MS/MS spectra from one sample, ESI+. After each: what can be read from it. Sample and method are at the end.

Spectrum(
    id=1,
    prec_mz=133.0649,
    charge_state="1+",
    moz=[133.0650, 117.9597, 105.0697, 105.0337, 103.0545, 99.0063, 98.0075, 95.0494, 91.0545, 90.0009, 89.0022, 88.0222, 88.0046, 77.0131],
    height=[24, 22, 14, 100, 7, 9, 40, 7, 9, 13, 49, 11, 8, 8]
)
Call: Ion formula C9H9O+; adduct and structure open. Confidence 1.00. RT 301 s.
Peak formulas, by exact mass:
- 91.0545 C7H7+ loss of C2H2O
- 95.0494 C6H7O+ loss of C3H2
- 103.0545 C8H7+ loss of CH2O
- 105.0337 C7H5O+ loss of C2H4
- 105.0697 C8H9+ loss of CO
- 133.0650 C9H9O+ precursor

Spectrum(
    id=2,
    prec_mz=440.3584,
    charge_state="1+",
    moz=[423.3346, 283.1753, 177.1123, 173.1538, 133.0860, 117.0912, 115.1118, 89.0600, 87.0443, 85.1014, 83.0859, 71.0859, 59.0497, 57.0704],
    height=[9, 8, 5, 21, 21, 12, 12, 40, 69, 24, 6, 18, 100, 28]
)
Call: Likely formula C22H46O7 ([M+NH4]+, ion C22H50NO7+). Likely class: Organooxygen compounds. Confidence 0.99. RT 303 s.
Candidates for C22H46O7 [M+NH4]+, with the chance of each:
- CCCCCCCCCCOCCOCCOCCOCCOCCOCCO (0.44)
- CC(C)CCCCCCCOCCOCCOCCOCCOCCOCCO (0.07)
- not listed (0.49)
Peak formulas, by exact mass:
- 57.0704 C4H9+
- 59.0497 C3H7O+
- 71.0859 C5H11+
- 83.0859 C6H11+
- 85.1014 C6H13+
- 87.0443 C4H7O2+
- 89.0600 C4H9O2+
- 115.1118 C7H15O+
- 117.0912 C6H13O2+
- 133.0860 C6H13O3+
- 173.1538 C10H21O2+
- 177.1123 C8H17O4+
- 283.1753 C12H27O7+ loss of C10H23N

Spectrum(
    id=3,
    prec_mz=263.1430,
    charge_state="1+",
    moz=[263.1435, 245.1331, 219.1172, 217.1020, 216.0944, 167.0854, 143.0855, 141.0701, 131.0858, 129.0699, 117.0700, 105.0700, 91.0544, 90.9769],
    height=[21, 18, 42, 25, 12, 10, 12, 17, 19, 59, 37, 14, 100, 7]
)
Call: Ion formula C19H19O+; adduct and structure open. Confidence 1.00. RT 296 s.
Peak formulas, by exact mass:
- 91.0544 C7H7+ loss of C12H12O
- 105.0700 C8H9+ loss of C11H10O
- 117.0700 C9H9+ loss of C10H10O
- 129.0699 C10H9+ loss of C9H10O
- 131.0858 C10H11+ loss of C9H8O
- 141.0701 C11H9+ loss of C8H10O
- 143.0855 C11H11+ loss of C8H8O
- 167.0854 C13H11+ loss of C6H8O
- 216.0944 C17H12+•
- 217.1020 C17H13+ loss of C2H6O
- 219.1172 C17H15+ loss of C2H4O
- 245.1331 C19H17+ loss of H2O
- 263.1435 C19H19O+ precursor

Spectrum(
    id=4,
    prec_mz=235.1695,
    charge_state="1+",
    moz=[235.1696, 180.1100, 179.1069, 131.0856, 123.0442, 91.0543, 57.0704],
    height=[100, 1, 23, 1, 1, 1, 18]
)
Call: Ion formula C15H23O2+; adduct and structure open. Confidence 1.00. RT 312 s.
Peak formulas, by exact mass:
- 57.0704 C4H9+ loss of C11H14O2
- 91.0543 C7H7+ loss of C8H16O2
- 123.0442 C7H7O2+ loss of C8H16
- 131.0856 C10H11+ loss of C5H12O2
- 179.1069 C11H15O2+ loss of C4H8
- 235.1696 C15H23O2+ precursor

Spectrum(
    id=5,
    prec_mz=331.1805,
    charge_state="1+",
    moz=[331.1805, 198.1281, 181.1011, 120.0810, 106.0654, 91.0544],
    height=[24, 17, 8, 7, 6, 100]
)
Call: Likely formula C22H22N2O ([M+H]+, ion C22H23N2O+). Confidence 0.96. RT 305 s.
Peak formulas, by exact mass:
- 91.0544 C7H7+
- 106.0654 C7H8N+
- 120.0810 C8H10N+
- 181.1011 C14H13+ loss of C8H10N2O
- 198.1281 C14H16N+ loss of C8H7NO
- 331.1805 C22H23N2O+ precursor

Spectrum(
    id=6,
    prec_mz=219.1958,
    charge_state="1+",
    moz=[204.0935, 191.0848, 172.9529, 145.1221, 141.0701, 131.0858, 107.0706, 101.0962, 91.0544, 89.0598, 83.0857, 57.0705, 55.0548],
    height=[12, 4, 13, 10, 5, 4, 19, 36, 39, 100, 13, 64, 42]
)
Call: Ion formula C12H27O3+; adduct and structure open. Likely class: Organooxygen compounds. Confidence 1.00. RT 299 s.
Peak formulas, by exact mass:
- 55.0548 C4H7+ loss of C8H20O3
- 57.0705 C4H9+ loss of C8H18O3
- 83.0857 C6H11+ loss of C6H16O3
- 101.0962 C6H13O+ loss of C6H14O2
- 107.0706 C4H11O3+ loss of C8H16
- 145.1221 C8H17O2+ loss of C4H10O

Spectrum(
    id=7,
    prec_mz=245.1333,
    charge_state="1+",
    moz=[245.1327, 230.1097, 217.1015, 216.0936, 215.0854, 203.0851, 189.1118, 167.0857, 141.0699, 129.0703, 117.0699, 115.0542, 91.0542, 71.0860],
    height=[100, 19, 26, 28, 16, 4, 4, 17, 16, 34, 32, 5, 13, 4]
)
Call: Ion formula C19H17+; adduct and structure open. Confidence 1.00. RT 282 s.
Peak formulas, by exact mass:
- 91.0542 C7H7+ loss of C12H10
- 115.0542 C9H7+ loss of C10H10
- 117.0699 C9H9+ loss of C10H8
- 129.0703 C10H9+ loss of C9H8
- 141.0699 C11H9+ loss of C8H8
- 167.0857 C13H11+ loss of C6H6
- 203.0851 C16H11+ loss of C3H6
- 215.0854 C17H11+ loss of C2H6
- 216.0936 C17H12+•
- 217.1015 C17H13+ loss of C2H4
- 230.1097 C18H14+•
- 245.1327 C19H17+ precursor

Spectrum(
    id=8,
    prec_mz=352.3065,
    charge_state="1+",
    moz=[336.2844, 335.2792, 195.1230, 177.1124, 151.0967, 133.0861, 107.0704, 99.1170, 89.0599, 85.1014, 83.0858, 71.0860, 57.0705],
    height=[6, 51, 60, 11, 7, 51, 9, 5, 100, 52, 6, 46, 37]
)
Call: Likely formula C18H38O5 ([M+NH4]+, ion C18H42NO5+). Likely class: Organooxygen compounds. Confidence 0.96. RT 306 s.
Candidates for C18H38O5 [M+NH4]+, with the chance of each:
- 2-[2-[2-(2-decoxyethoxy)ethoxy]ethoxy]ethanol, CCCCCCCCCCOCCOCCOCCOCCO (0.37)
- 2-[2-[2-[2-(8-methylnonoxy)ethoxy]ethoxy]ethoxy]ethanol, CC(C)CCCCCCCOCCOCCOCCOCCO (0.05)
- not listed (0.58)
Peak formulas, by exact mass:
- 57.0705 C4H9+
- 71.0860 C5H11+
- 83.0858 C6H11+
- 85.1014 C6H13+
- 99.1170 C7H15+
- 107.0704 C4H11O3+
- 151.0967 C6H15O4+
- 195.1230 C8H19O5+ loss of C10H23N
- 335.2792 C18H39O5+ loss of NH3

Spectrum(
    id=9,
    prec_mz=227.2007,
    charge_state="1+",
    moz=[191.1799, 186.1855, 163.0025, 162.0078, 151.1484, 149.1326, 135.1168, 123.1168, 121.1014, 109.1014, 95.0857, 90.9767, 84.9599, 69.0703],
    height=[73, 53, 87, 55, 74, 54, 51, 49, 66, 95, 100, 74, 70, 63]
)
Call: Likely formula C14H26O2 ([M+H]+, ion C14H27O2+). Confidence 0.92. RT 292 s.
Peak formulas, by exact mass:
- 69.0703 C5H9+ loss of C9H18O2
- 95.0857 C7H11+ loss of C7H16O2
- 109.1014 C8H13+ loss of C6H14O2
- 121.1014 C9H13+ loss of C5H14O2
- 123.1168 C9H15+ loss of C5H12O2
- 149.1326 C11H17+ loss of C3H10O2
- 151.1484 C11H19+ loss of C3H8O2
- 191.1799 C14H23+ loss of 2 H2O

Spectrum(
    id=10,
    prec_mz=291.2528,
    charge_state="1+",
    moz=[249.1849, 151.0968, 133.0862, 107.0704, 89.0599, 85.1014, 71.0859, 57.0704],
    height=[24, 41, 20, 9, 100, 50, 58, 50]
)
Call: Ion formula C16H35O4+; adduct and structure open. Likely class: Organooxygen compounds. Confidence 1.00. RT 307 s.
Peak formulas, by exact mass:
- 57.0704 C4H9+
- 71.0859 C5H11+
- 85.1014 C6H13+
- 107.0704 C4H11O3+ loss of C12H24O
- 151.0968 C6H15O4+ loss of C10H20

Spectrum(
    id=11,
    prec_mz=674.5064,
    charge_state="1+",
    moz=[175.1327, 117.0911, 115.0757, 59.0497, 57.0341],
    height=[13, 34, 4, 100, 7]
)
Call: [M+NH4]+ of C33H68O12: PPG (11), CC(O)COC(C)COC(C)COC(C)COC(C)COC(C)COC(C)COC(C)COC(C)COC(C)COC(C)CO. Likely class: Organooxygen compounds. Confidence 0.94. RT 284 s.
Candidates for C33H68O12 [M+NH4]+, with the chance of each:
- PPG (11), CC(O)COC(C)COC(C)COC(C)COC(C)COC(C)COC(C)COC(C)COC(C)COC(C)COC(C)CO (0.94)
- not listed (0.06)
Peak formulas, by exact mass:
- 57.0341 C3H5O+
- 59.0497 C3H7O+
- 115.0757 C6H11O2+
- 117.0911 C6H13O2+
- 175.1327 C9H19O3+

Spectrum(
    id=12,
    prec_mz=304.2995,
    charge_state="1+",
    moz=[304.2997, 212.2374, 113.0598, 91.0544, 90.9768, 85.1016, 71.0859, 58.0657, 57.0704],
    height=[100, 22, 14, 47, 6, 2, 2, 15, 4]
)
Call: Benzododecinium, CCCCCCCCCCCC[N+](C)(C)Cc1ccccc1 or a close isomer (C21H38N, [M]+). Confidence 0.97. RT 314 s.
Candidates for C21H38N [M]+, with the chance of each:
- Benzododecinium, CCCCCCCCCCCC[N+](C)(C)Cc1ccccc1 (0.97)
- not listed (0.03)
Peak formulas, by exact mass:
- 57.0704 C4H9+
- 58.0657 C3H8N+
- 71.0859 C5H11+
- 85.1016 C6H13+
- 91.0544 C7H7+
- 212.2374 C14H30N+ loss of C7H8
- 304.2997 C21H38N+ precursor

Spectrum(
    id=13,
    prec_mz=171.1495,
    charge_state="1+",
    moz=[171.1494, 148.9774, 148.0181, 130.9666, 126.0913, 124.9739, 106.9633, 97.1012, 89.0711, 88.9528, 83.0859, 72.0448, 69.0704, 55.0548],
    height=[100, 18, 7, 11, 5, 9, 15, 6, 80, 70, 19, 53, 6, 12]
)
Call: Ion formula C9H19N2O+; adduct and structure open. Confidence 0.96. RT 265 s.
Candidates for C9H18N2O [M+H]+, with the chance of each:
- 3-Cyclohexyl-1,1-dimethylurea, CN(C)C(=O)NC1CCCCC1 (0.37)
- not listed (0.63)
Peak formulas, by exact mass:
- 55.0548 C4H7+ loss of C5H12N2O
- 69.0704 C5H9+ loss of C4H10N2O
- 72.0448 C3H6NO+ loss of C6H13N
- 83.0859 C6H11+ loss of C3H8N2O
- 89.0711 C3H9N2O+ loss of C6H10
- 97.1012 C7H13+ loss of C2H6N2O
- 126.0913 C7H12NO+ loss of C2H7N
- 171.1494 C9H19N2O+ precursor

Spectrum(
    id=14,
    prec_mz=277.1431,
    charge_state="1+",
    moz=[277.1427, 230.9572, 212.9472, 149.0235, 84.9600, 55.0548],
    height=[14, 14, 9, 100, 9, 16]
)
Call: Ion formula C16H21O4+; adduct and structure open. Likely class: Benzene and substituted derivatives. Confidence 1.00. RT 272 s.
Candidates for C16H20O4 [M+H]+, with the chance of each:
- Phthalic acid, isobutyl 2-methylallyl ester, C=C(C)COC(=O)c1ccccc1C(=O)OCC(C)C (0.09)
- C=C(C)COC(=O)c1ccccc1C(=O)OCCCC (in silico) (0.04)
- not listed (0.87)
Peak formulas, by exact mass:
- 55.0548 C4H7+
- 149.0235 C8H5O3+ loss of C8H16O
- 277.1427 C16H21O4+ precursor

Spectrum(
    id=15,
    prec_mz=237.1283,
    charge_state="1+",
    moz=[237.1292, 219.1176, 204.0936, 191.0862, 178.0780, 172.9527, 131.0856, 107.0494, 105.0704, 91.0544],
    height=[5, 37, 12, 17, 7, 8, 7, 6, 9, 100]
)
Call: Ion formula C17H17O+; adduct and structure open. Confidence 1.00. RT 265 s.
Peak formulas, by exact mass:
- 91.0544 C7H7+ loss of C10H10O
- 105.0704 C8H9+ loss of C9H8O
- 107.0494 C7H7O+ loss of C10H10
- 131.0856 C10H11+ loss of C7H6O
- 191.0862 C15H11+ loss of C2H6O
- 204.0936 C16H12+•
- 219.1176 C17H15+ loss of H2O
- 237.1292 C17H17O+ precursor

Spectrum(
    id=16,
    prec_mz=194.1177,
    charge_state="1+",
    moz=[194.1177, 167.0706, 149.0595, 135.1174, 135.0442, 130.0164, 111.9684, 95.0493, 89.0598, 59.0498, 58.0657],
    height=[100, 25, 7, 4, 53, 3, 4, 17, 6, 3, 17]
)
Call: Ion formula C11H16NO2+; adduct and structure open. Confidence 0.97. RT 298 s.
Peak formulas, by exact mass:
- 58.0657 C3H8N+ loss of C8H8O2
- 59.0498 C3H7O+ loss of C8H9NO
- 95.0493 C6H7O+ loss of C5H9NO
- 135.0442 C8H7O2+ loss of C3H9N
- 135.1174 C10H15+ loss of CHNO2
- 149.0595 C9H9O2+ loss of C2H7N
- 194.1177 C11H16NO2+ precursor

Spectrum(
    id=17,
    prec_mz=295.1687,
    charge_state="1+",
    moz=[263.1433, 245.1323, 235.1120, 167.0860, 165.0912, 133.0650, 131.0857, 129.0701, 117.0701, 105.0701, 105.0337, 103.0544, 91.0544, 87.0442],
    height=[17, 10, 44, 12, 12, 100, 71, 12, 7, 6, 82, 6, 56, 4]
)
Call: Likely formula C20H22O2 ([M+H]+, ion C20H23O2+). Confidence 0.92. RT 319 s.
Peak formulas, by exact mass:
- 87.0442 C4H7O2+
- 91.0544 C7H7+
- 103.0544 C8H7+ loss of C12H16O2
- 105.0337 C7H5O+ loss of C13H18O
- 105.0701 C8H9+ loss of C12H14O2
- 117.0701 C9H9+ loss of C11H14O2
- 129.0701 C10H9+ loss of C10H14O2
- 131.0857 C10H11+ loss of C10H12O2
- 133.0650 C9H9O+ loss of C11H14O
- 165.0912 C10H13O2+ loss of C10H10
- 167.0860 C13H11+ loss of C7H12O2
- 235.1120 C17H15O+ loss of C3H8O
- 245.1323 C19H17+ loss of CH6O2
- 263.1433 C19H19O+ loss of CH4O

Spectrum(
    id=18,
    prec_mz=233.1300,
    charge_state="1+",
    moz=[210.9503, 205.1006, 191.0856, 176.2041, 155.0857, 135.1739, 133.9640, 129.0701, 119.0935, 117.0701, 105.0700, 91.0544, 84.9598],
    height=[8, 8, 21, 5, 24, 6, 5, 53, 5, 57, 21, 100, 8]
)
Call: Ion formula C18H17+; adduct and structure open. Confidence 0.92. RT 282 s.
Peak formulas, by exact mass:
- 91.0544 C7H7+ loss of C11H10
- 105.0700 C8H9+ loss of C10H8
- 117.0701 C9H9+ loss of C9H8
- 129.0701 C10H9+ loss of C8H8
- 155.0857 C12H11+ loss of C6H6
- 191.0856 C15H11+ loss of C3H6
- 205.1006 C16H13+ loss of C2H4

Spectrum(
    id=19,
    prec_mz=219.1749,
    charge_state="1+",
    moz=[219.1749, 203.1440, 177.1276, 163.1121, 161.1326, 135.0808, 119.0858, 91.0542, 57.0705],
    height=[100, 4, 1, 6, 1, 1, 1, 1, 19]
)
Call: Ion formula C15H23O+; adduct and structure open. Confidence 1.00. RT 318 s.
Peak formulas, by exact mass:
- 57.0705 C4H9+ loss of C11H14O
- 91.0542 C7H7+ loss of C8H16O
- 119.0858 C9H11+ loss of C6H12O
- 135.0808 C9H11O+ loss of C6H12
- 161.1326 C12H17+ loss of C3H6O
- 163.1121 C11H15O+ loss of C4H8
- 177.1276 C12H17O+ loss of C3H6
- 203.1440 C14H19O+ loss of CH4
- 219.1749 C15H23O+ precursor

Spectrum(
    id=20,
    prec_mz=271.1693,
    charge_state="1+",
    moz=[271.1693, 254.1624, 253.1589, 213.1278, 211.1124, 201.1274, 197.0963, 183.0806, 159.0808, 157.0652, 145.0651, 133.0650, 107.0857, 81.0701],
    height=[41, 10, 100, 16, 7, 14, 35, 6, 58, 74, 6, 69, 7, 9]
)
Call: C18H22O2, seen as [M+H]+. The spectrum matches Estrone, CC12CCC3c4ccc(O)cc4CCC3C1CCC2=O (MSI level 2). A positional isomer or stereoisomer could give the same spectrum. Class: Steroids and steroid derivatives. RT 268 s.
Peak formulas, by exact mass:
- 81.0701 C6H9+ loss of C12H14O2
- 107.0857 C8H11+ loss of C10H12O2
- 133.0650 C9H9O+ loss of C9H14O
- 145.0651 C10H9O+ loss of C8H14O
- 157.0652 C11H9O+ loss of C7H14O
- 159.0808 C11H11O+ loss of C7H12O
- 183.0806 C13H11O+ loss of C5H12O
- 197.0963 C14H13O+ loss of C4H10O
- 201.1274 C14H17O+ loss of C4H6O
- 211.1124 C15H15O+ loss of C3H8O
- 213.1278 C15H17O+ loss of C3H6O
- 253.1589 C18H21O+ loss of H2O
- 271.1693 C18H23O2+ precursor

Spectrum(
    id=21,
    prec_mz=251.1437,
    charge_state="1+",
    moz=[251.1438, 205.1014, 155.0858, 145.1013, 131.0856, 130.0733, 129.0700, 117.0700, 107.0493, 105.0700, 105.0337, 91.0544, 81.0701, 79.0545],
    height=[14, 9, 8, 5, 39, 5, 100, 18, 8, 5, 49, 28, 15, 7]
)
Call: Ion formula C18H19O+; adduct and structure open. Confidence 0.99. RT 292 s.
Peak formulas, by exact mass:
- 79.0545 C6H7+ loss of C12H12O
- 81.0701 C6H9+ loss of C12H10O
- 91.0544 C7H7+ loss of C11H12O
- 105.0337 C7H5O+ loss of C11H14
- 105.0700 C8H9+ loss of C10H10O
- 107.0493 C7H7O+ loss of C11H12
- 117.0700 C9H9+ loss of C9H10O
- 129.0700 C10H9+ loss of C8H10O
- 131.0856 C10H11+ loss of C8H8O
- 145.1013 C11H13+ loss of C7H6O
- 155.0858 C12H11+ loss of C6H8O
- 205.1014 C16H13+ loss of C2H6O
- 251.1438 C18H19O+ precursor

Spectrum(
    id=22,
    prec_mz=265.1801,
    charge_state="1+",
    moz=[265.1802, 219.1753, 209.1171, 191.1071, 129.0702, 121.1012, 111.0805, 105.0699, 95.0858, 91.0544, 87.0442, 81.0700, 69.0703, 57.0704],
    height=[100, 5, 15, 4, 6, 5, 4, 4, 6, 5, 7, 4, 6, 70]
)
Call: Ion formula C16H25O3+; adduct and structure open. Confidence 1.00. RT 294 s.
Peak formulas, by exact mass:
- 57.0704 C4H9+
- 69.0703 C5H9+ loss of C11H16O3
- 81.0700 C6H9+ loss of C10H16O3
- 87.0442 C4H7O2+ loss of C12H18O
- 91.0544 C7H7+ loss of C9H18O3
- 95.0858 C7H11+ loss of C9H14O3
- 105.0699 C8H9+ loss of C8H16O3
- 111.0805 C7H11O+ loss of C9H14O2
- 121.1012 C9H13+ loss of C7H12O3
- 129.0702 C10H9+ loss of C6H16O3
- 191.1071 C12H15O2+ loss of C4H10O
- 209.1171 C12H17O3+ loss of C4H8
- 219.1753 C15H23O+ loss of CH2O2
- 265.1802 C16H25O3+ precursor

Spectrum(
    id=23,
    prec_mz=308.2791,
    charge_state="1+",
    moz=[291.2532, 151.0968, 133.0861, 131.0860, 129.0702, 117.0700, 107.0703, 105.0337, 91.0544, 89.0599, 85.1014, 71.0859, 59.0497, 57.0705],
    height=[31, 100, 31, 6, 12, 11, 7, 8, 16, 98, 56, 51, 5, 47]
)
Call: Likely formula C16H34O4 ([M+NH4]+, ion C16H38NO4+). Likely class: Organooxygen compounds. Confidence 0.95. RT 306 s.
Candidates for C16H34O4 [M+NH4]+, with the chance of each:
- 2-[2-(2-decoxyethoxy)ethoxy]ethanol, CCCCCCCCCCOCCOCCOCCO (0.49)
- 2-[2-[2-(8-methylnonoxy)ethoxy]ethoxy]ethanol, CC(C)CCCCCCCOCCOCCOCCO (0.14)
- 2-[2-[2-(3-methylnonoxy)ethoxy]ethoxy]ethanol, CCCCCCC(C)CCOCCOCCOCCO (0.06)
- 2-[2-[2-(7-methylnonoxy)ethoxy]ethoxy]ethanol, CCC(C)CCCCCCOCCOCCOCCO (0.04)
- not listed (0.27)
Peak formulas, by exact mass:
- 57.0705 C4H9+
- 59.0497 C3H7O+
- 71.0859 C5H11+
- 85.1014 C6H13+
- 91.0544 C7H7+
- 107.0703 C4H11O3+
- 151.0968 C6H15O4+ loss of C10H23N
- 291.2532 C16H35O4+ loss of NH3

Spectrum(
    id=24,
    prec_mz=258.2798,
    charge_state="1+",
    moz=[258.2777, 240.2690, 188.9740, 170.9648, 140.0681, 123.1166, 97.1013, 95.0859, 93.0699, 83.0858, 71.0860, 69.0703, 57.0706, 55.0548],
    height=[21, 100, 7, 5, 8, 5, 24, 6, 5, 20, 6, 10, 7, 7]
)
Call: Likely formula C16H35NO ([M+H]+, ion C16H36NO+). Confidence 0.95. RT 275 s.
Candidates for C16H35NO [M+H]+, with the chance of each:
- 1-aminohexadecan-2-ol, CCCCCCCCCCCCCCC(O)CN (0.22)
- CCCCCCCCCCCCC(O)CCCN (in silico) (0.03)
- not listed (0.75)
Peak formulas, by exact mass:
- 55.0548 C4H7+
- 57.0706 C4H9+
- 69.0703 C5H9+ loss of C11H27NO
- 71.0860 C5H11+ loss of C11H25NO
- 83.0858 C6H11+ loss of C10H25NO
- 95.0859 C7H11+ loss of C9H25NO
- 97.1013 C7H13+ loss of C9H23NO
- 123.1166 C9H15+ loss of C7H21NO
- 240.2690 C16H34N+ loss of H2O
- 258.2777 C16H36NO+ precursor

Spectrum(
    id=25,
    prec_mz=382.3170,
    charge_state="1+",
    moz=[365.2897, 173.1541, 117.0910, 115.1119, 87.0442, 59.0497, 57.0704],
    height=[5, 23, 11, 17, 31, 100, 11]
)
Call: Likely formula C19H40O6 ([M+NH4]+, ion C19H44NO6+). Likely class: Organooxygen compounds. Confidence 0.97. RT 289 s.
Candidates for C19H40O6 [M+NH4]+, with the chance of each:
- 5,8,11,14-tetramethyl-4,7,10,13,16-pentaoxaicosan-2-ol, CCCCOCC(C)OCC(C)OCC(C)OCC(C)OCC(C)O (0.21)
- CCCCOC(C)COC(C)COC(C)COC(C)COC(C)CO (0.10)
- CC(C)COC(C)COC(C)COC(C)COC(C)COC(C)CO (0.06)
- not listed (0.63)
Peak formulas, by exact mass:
- 57.0704 C4H9+
- 59.0497 C3H7O+
- 87.0442 C4H7O2+
- 115.1119 C7H15O+
- 117.0910 C6H13O2+
- 173.1541 C10H21O2+
- 365.2897 C19H41O6+ loss of NH3

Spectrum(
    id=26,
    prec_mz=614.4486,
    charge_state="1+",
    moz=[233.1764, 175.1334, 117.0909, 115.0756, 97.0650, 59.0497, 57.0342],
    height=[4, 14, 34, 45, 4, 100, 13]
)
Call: Likely formula C30H60O11 ([M+NH4]+, ion C30H64NO11+). Likely class: Organooxygen compounds. Confidence 0.96. RT 277 s.
Candidates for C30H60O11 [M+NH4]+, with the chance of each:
- CC(O)COC(C)COC(C)COC(C)COC(C)COC(C)COC(C)COC(C)COC(C)COCC1CO1 (in silico) (0.16)
- CC(CO)OCC(C)OCC(C)OCC(C)OCC(C)OCC(C)OCC(C)OCC(C)OCC(C)OCC1CO1 (in silico) (0.06)
- not listed (0.78)
Peak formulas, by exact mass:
- 57.0342 C3H5O+
- 59.0497 C3H7O+
- 97.0650 C6H9O+
- 115.0756 C6H11O2+
- 117.0909 C6H13O2+
- 175.1334 C9H19O3+

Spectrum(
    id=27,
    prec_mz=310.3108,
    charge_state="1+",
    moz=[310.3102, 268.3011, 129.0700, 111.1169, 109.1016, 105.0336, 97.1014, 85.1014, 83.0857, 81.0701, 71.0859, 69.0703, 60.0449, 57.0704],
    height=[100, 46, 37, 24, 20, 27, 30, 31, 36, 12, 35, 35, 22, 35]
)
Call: Likely formula C20H39NO ([M+H]+, ion C20H40NO+). Confidence 0.72. RT 303 s.
Candidates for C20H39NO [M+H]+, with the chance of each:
- N-octadec-1-enylacetamide, CCCCCCCCCCCCCCCCC=CNC(C)=O (0.14)
- not listed (0.86)
Peak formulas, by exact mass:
- 57.0704 C4H9+
- 60.0449 C2H6NO+
- 69.0703 C5H9+
- 71.0859 C5H11+
- 81.0701 C6H9+
- 83.0857 C6H11+
- 85.1014 C6H13+
- 97.1014 C7H13+
- 109.1016 C8H13+
- 111.1169 C8H15+ loss of C12H25NO
- 268.3011 C18H38N+ loss of C2H2O
- 310.3102 C20H40NO+ precursor

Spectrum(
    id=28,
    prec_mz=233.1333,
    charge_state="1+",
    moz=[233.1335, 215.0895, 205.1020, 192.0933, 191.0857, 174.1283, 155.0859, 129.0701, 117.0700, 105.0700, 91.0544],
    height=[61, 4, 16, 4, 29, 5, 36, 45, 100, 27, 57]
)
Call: Ion formula C18H17+; adduct and structure open. Confidence 1.00. RT 293 s.
Peak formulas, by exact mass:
- 91.0544 C7H7+ loss of C11H10
- 105.0700 C8H9+ loss of C10H8
- 117.0700 C9H9+ loss of C9H8
- 129.0701 C10H9+ loss of C8H8
- 155.0859 C12H11+ loss of C6H6
- 191.0857 C15H11+ loss of C3H6
- 205.1020 C16H13+ loss of C2H4
- 233.1335 C18H17+ precursor

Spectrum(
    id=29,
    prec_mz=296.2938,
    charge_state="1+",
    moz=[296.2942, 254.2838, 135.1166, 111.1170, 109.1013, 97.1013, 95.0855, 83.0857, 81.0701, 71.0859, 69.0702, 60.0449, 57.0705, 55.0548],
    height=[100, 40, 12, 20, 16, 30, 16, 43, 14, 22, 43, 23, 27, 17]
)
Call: Ion formula C19H38NO+; adduct and structure open. Confidence 0.98. RT 315 s.
Peak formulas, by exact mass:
- 55.0548 C4H7+
- 57.0705 C4H9+
- 60.0449 C2H6NO+
- 69.0702 C5H9+
- 71.0859 C5H11+
- 81.0701 C6H9+
- 83.0857 C6H11+
- 95.0855 C7H11+
- 97.1013 C7H13+ loss of C12H25NO
- 109.1013 C8H13+ loss of C11H25NO
- 111.1170 C8H15+ loss of C11H23NO
- 135.1166 C10H15+ loss of C9H23NO
- 254.2838 C17H36N+ loss of C2H2O
- 296.2942 C19H38NO+ precursor

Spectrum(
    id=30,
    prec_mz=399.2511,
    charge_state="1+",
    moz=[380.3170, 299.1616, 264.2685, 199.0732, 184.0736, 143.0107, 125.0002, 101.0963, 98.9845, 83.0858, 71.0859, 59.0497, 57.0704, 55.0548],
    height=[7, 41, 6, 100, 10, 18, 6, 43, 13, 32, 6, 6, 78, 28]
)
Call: [M+H]+ of C18H39O7P: Tri(butoxyethyl)phosphate, CCCCOCCOP(=O)(OCCOCCCC)OCCOCCCC. Likely class: Organic phosphoric acids and derivatives. Confidence 0.96. RT 317 s.
Candidates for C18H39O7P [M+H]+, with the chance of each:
- Tri(butoxyethyl)phosphate, CCCCOCCOP(=O)(OCCOCCCC)OCCOCCCC (0.96)
- not listed (0.04)
Peak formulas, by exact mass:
- 55.0548 C4H7+
- 57.0704 C4H9+
- 59.0497 C3H7O+
- 71.0859 C5H11+
- 83.0858 C6H11+
- 98.9845 H4O4P+
- 101.0963 C6H13O+
- 125.0002 C2H6O4P+
- 143.0107 C2H8O5P+
- 184.0736 C9H12O4+•
- 199.0732 C6H16O5P+
- 299.1616 C12H28O6P+ loss of C6H12O

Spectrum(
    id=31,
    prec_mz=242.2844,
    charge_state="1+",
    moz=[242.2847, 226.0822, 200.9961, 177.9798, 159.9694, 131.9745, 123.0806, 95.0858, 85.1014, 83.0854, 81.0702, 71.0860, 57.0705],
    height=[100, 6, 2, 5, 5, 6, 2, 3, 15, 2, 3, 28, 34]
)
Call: Ion formula C16H36N+; adduct and structure open. Likely class: Organonitrogen compounds. Confidence 1.00. RT 266 s.
Peak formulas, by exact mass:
- 57.0705 C4H9+ loss of C12H27N
- 71.0860 C5H11+ loss of C11H25N
- 83.0854 C6H11+ loss of C10H25N
- 85.1014 C6H13+ loss of C10H23N
- 242.2847 C16H36N+ precursor

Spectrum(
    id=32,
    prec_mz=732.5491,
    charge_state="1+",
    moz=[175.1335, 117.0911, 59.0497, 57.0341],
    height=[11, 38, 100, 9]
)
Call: [M+NH4]+ of C36H74O13: PPG (12), CC(O)COC(C)COC(C)COC(C)COC(C)COC(C)COC(C)COC(C)COC(C)COC(C)COC(C)COC(C)CO. Likely class: Organooxygen compounds. Confidence 0.95. RT 296 s.
Candidates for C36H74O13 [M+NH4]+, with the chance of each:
- PPG (12), CC(O)COC(C)COC(C)COC(C)COC(C)COC(C)COC(C)COC(C)COC(C)COC(C)COC(C)COC(C)CO (0.95)
- not listed (0.05)
Peak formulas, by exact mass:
- 57.0341 C3H5O+
- 59.0497 C3H7O+
- 117.0911 C6H13O2+
- 175.1335 C9H19O3+

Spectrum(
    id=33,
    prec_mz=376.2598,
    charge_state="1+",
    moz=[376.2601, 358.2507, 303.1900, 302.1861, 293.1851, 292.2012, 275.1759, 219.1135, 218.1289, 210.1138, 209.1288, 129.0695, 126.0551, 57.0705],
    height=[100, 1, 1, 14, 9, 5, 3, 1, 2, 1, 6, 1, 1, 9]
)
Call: Ion formula C21H34N3O3+; adduct and structure open. Likely class: Benzene and substituted derivatives. Confidence 0.93. RT 280 s.
Peak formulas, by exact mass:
- 57.0705 C4H9+
- 126.0551 C6H8NO2+
- 129.0695 C10H9+
- 209.1288 C11H17N2O2+ loss of C10H17NO
- 210.1138 C11H16NO3+ loss of C10H18N2
- 218.1289 C12H16N3O+ loss of C9H18O2
- 219.1135 C12H15N2O2+ loss of C9H19NO
- 275.1759 C16H23N2O2+ loss of C5H11NO
- 292.2012 C16H26N3O2+ loss of C5H8O
- 293.1851 C16H25N2O3+ loss of C5H9N
- 302.1861 C17H24N3O2+ loss of C4H10O
- 358.2507 C21H32N3O2+ loss of H2O
- 376.2601 C21H34N3O3+ precursor

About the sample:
Organism or sample type: Homo sapiens
Mass spectrometer: Q Exactive
Run details: run type: standard; material: standard mix of compounds; method: C18 positive ESI, Q Exactive
Data set: Amerindians UrbanizationGradient
Keywords: feces, urine, skin, urban
Accession: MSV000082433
